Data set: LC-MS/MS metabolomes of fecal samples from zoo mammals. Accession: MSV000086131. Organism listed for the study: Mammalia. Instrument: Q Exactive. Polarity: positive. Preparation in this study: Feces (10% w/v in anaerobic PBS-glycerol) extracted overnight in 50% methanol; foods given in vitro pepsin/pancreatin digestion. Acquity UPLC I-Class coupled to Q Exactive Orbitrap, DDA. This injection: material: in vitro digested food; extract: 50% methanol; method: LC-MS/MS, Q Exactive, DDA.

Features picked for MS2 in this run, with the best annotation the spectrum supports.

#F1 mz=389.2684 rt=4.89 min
TALL (> 25 %):
159.117 [C12H15+]; 353.247 [C24H33O2+ (loss of 2 H2O)]; 371.258 [C24H35O3+ (loss of H2O)]
MEDIUM (5–25 %):
83.086 [C6H11+]; 145.101 [C11H13+]; 147.117 [C11H15+]; 161.133 [C12H17+]; 173.132 [C13H17+]; 177.127 [C12H17O+]; 181.123 [C11H17O2+]; 197.132 [C15H17+]; 211.148 [C16H19+]; 213.163 [C16H21+]; 225.165 [C17H21+]; 271.169 [C18H23O2+]; 307.242 [C23H31+ (loss of CH6O4)]; 335.237 [C24H31O+ (loss of 3 H2O)]; 389.270 [C24H37O4+ (precursor)]
Assignment: Ion formula C24H37O4+; adduct and structure open. Likely class: Steroids and steroid derivatives. Estimated probability 1.00.

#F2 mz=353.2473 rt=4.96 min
TALL (> 25 %):
353.249 [C24H33O2+ (precursor)]
MEDIUM (5–25 %):
145.101 [C11H13+]; 157.101 [C12H13+]; 159.117 [C12H15+]; 183.117 [C14H15+]; 185.133 [C14H17+]; 211.148 [C16H19+]; 243.138 [C16H19O2+]; 253.159 [C18H21O+]; 253.193; 271.169 [C18H23O2+ (loss of C6H10)]; 293.226 [C22H29+ (loss of C2H4O2)]; 335.236
SHORT (≤ 5 %):
95.085 [C7H11+]; 199.149 [C15H19+]; 225.163 [C17H21+]; 239.179 [C18H23+]; 245.154 [C16H21O2+]
Assignment: Ion formula C24H33O2+; adduct and structure open. Likely class: Steroids and steroid derivatives. Estimated probability 1.00.

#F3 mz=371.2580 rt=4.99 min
TALL (> 25 %):
129.054 [C6H9O3+]; 253.196 [C19H25+]; 255.211 [C19H27+]; 353.248 [C24H33O2+ (loss of H2O)]; 371.256 [C24H35O3+ (precursor)]
MEDIUM (5–25 %):
57.070 [C4H9+]; 72.081; 95.085 [C7H11+]; 101.060 [C5H9O2+]; 109.101 [C8H13+]; 147.065; 147.117 [C11H15+]; 159.118 [C12H15+]; 161.108; 161.133 [C12H17+]; 211.149 [C16H19+]; 225.164 [C17H21+]; 227.180 [C17H23+]
Assignment: Ion formula C24H35O3+; adduct and structure open. Likely class: Steroids and steroid derivatives. Estimated probability 0.99.
